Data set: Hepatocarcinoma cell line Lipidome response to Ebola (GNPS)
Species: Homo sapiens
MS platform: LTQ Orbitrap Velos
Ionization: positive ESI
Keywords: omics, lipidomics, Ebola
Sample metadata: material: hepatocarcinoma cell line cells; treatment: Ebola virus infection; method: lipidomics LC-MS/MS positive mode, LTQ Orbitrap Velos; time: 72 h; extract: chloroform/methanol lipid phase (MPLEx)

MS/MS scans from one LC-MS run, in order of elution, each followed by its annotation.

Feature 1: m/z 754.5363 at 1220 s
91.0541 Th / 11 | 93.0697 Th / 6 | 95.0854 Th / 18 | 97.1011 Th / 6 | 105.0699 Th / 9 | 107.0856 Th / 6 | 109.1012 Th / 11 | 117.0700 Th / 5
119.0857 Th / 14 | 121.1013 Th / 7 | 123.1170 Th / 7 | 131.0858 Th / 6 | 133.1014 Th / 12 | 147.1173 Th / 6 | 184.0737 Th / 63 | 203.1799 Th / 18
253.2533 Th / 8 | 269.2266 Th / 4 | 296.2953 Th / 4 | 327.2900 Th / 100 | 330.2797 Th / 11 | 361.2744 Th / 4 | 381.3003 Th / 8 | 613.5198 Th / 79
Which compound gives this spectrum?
Assigned ions: 613.5198 C40H69O4+, 327.2900 C20H39O3+, 184.0737 C5H15NO4P+. Composition C42H77NO8P+; not identified further. Likely class: Glycerophospholipids. (p = 1.00)

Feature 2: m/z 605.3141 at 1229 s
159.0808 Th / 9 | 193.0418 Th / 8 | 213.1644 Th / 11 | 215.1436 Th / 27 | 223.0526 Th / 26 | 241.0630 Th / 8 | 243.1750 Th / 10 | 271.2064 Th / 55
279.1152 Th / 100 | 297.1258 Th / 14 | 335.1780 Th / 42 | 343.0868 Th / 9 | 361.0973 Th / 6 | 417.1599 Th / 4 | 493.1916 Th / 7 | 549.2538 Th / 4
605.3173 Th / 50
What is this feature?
[M+H]+ of Bis (2,4-di-tert-butylphenyl) pentaerythritol diphosphite (C33H50O6P2); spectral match. c1(C(C)(C)C)cc(C(C)(C)C)ccc1OP1OCC2(COP(Oc3ccc(C(C)(C)C)cc3C(C)(C)C)OC2)CO1

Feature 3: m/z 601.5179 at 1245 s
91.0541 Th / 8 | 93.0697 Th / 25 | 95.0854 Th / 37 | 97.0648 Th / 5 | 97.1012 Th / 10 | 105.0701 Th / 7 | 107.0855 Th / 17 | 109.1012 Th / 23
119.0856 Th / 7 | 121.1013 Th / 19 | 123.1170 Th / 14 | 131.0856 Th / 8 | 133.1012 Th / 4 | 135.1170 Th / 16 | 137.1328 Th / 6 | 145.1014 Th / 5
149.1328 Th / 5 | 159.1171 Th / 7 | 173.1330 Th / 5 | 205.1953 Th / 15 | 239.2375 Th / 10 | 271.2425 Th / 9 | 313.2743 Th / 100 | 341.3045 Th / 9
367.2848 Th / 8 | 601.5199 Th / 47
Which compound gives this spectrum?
Main product ions: 313.2743 C19H37O3+, 109.1012 C8H13+, 95.0854 C7H11+, 93.0697 C7H9+. Composition C39H69O4+; not identified further. Likely class: Glycerolipids. (p = 0.97)

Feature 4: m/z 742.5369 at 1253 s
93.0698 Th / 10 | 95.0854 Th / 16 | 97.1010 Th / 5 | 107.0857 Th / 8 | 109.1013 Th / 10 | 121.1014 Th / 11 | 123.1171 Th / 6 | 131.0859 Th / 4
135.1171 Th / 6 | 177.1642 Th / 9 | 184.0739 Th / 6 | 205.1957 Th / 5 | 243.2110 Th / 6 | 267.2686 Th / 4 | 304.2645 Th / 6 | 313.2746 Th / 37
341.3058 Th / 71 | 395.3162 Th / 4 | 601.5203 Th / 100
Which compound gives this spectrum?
Peaks explained: 601.5203 C39H69O4+, 341.3058 C21H41O3+, 313.2746 C19H37O3+, 121.1014 C9H13+, 109.1013 C8H13+, 95.0854 C7H11+. Composition C41H77NO8P+; not identified further. Likely class: Glycerophospholipids. (p = 1.00)

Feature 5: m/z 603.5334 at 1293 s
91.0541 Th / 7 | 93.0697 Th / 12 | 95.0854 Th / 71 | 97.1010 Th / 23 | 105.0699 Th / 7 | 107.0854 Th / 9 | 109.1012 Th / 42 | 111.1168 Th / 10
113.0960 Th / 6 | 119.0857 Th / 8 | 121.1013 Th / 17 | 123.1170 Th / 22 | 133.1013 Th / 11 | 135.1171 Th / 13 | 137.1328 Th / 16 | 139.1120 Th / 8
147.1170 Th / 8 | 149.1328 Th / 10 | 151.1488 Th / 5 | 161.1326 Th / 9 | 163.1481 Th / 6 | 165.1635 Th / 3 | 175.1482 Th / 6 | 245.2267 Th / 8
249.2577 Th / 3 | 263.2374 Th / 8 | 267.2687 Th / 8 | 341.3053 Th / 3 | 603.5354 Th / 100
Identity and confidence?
Peaks explained: 137.1328 C10H17+, 123.1170 C9H15+, 121.1013 C9H13+, 109.1012 C8H13+, 97.1010 C7H13+, 95.0854 C7H11+. C39H71O4+; most likely C39H72O5 as [M+H-H2O]+. No structure assigned. Likely class: Glycerolipids. (p = 0.92)

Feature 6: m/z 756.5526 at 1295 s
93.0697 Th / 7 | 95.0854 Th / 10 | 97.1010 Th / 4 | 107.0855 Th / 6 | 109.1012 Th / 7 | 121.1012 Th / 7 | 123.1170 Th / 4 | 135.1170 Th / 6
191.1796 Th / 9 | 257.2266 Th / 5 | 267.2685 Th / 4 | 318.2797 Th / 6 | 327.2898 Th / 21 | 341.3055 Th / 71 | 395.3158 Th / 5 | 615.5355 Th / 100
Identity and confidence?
Level 3: PE 37:3 | C42H78NO8P | [M+H]+.

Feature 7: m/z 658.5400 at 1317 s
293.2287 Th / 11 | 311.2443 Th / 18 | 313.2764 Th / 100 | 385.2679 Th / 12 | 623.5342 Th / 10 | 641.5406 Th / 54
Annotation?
Composition C41H72NO5+; not identified further. Likely class: Glycerolipids. (p = 0.99)

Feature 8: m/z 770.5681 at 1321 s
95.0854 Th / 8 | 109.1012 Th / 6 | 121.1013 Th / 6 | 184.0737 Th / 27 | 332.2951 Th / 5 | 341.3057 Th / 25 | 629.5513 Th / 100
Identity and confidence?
Peaks explained: 629.5513 C41H73O4+, 341.3057 C21H41O3+, 184.0737 C5H15NO4P+. Composition C43H81NO8P+; not identified further. Likely class: Glycerophospholipids. (p = 1.00)

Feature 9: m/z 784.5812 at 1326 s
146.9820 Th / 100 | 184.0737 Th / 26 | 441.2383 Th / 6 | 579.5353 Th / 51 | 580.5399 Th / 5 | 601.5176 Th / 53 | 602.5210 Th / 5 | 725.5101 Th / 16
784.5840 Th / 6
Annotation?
Fragment formulas: 725.5101 C39H75NaO8P+, 579.5353 C37H71O4+, 441.2383 C21H39NaO6P+, 146.9820 C2H5NaO4P+. Tentative composition C42H84NNaO8P+. Likely class: Glycerophospholipids. (p = 0.63)

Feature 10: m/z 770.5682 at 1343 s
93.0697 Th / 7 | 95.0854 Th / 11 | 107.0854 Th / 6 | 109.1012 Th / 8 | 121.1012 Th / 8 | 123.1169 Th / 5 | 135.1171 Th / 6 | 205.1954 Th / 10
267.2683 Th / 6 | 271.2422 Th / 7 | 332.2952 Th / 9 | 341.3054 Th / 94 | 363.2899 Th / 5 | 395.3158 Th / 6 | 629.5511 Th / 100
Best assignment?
Fragments: 629.5511 C41H73O4+, 341.3054 C21H41O3+, 95.0854 C7H11+. phosphatidylethanolamine; PE 38:3; C43H80NO8P; [M+H]+.

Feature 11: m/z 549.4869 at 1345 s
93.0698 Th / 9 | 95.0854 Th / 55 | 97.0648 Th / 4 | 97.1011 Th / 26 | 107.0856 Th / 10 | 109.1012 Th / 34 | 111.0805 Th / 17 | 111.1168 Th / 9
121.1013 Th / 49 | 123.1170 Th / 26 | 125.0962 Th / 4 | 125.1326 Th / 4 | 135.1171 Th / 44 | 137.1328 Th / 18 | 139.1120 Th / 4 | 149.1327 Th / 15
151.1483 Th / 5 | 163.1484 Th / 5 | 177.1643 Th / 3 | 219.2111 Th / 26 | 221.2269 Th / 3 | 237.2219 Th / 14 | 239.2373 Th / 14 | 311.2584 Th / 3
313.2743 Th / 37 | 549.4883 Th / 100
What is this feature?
Fragments: 121.1013 C9H13+, 95.0854 C7H11+. Composition C35H65O4+; not identified further. Likely class: Glycerolipids. (p = 0.99)

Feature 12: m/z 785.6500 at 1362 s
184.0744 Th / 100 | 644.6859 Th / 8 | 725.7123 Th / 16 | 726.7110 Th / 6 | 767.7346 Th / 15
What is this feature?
[M+H]+ of SM 40:2;O2, C45H89N2O6P (rule-based lipid annotation). Only the total of carbons and double bonds is known.

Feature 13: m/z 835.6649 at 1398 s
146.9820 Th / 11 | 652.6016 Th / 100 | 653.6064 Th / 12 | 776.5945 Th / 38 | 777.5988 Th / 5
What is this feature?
Main product ions: 776.5945 C44H84NNaO6P+, 146.9820 C2H5NaO4P+. [M+Na]+ of SM 42:2;O2, C47H93N2O6P. (p = 0.93)

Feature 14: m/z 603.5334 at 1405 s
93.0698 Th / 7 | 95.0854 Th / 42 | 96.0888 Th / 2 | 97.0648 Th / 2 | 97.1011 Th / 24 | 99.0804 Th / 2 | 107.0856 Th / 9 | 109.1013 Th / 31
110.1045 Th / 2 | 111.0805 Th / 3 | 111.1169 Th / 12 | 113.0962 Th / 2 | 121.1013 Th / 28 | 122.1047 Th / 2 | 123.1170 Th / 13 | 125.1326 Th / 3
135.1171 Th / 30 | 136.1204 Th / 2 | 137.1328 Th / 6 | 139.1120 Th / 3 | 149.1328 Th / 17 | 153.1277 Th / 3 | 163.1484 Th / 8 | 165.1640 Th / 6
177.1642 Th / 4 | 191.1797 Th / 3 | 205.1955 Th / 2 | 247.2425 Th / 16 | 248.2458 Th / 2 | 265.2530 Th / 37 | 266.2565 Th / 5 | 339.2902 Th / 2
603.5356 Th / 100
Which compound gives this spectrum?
Fragments: 265.2530 C18H33O+, 135.1171 C10H15+, 109.1013 C8H13+, 95.0854 C7H11+. C39H71O4+; most likely C39H72O5 as [M+H-H2O]+. No structure assigned. Likely class: Glycerolipids. (p = 0.96)

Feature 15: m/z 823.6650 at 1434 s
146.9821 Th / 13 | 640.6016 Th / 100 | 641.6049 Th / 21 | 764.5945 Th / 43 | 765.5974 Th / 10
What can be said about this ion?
Fragment formulas: 764.5945 C43H84NNaO6P+, 146.9821 C2H5NaO4P+. C46H93N2NaO6P+; most likely C46H93N2O6P as [M+Na]+. No structure assigned. Likely class: Sphingolipids. (p = 0.91)

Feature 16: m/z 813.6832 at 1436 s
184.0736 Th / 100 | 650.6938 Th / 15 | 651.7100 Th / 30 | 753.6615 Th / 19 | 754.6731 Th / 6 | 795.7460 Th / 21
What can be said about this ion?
Fragments: 753.6615 C45H90N2O4P+, 184.0736 C5H15NO4P+. sphingomyelin; SM 42:2;O2; C47H93N2O6P; [M+H]+.

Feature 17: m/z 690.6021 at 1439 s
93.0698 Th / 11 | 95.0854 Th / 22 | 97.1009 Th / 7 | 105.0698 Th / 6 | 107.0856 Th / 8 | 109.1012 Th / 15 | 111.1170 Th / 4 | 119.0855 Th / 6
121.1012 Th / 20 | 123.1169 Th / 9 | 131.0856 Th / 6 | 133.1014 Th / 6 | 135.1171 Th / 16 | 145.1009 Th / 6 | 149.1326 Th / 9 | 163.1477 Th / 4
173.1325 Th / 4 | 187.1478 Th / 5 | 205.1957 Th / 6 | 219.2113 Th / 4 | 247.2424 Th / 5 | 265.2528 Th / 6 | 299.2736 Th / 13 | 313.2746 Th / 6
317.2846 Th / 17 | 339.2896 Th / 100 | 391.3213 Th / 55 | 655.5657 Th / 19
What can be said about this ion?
Fragment formulas: 391.3213 C25H43O3+, 339.2896 C21H39O3+, 95.0854 C7H11+. Lipid: DG 18:1_22:3 (C43H76O5, [M+NH4]+).

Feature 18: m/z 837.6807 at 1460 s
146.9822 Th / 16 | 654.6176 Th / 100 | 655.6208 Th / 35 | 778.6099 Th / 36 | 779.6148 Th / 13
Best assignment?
Peaks explained: 778.6099 C44H86NNaO6P+, 146.9822 C2H5NaO4P+. C47H95N2NaO6P+; most likely C47H95N2O6P as [M+Na]+. No structure assigned. Likely class: Sphingolipids. (p = 0.99)
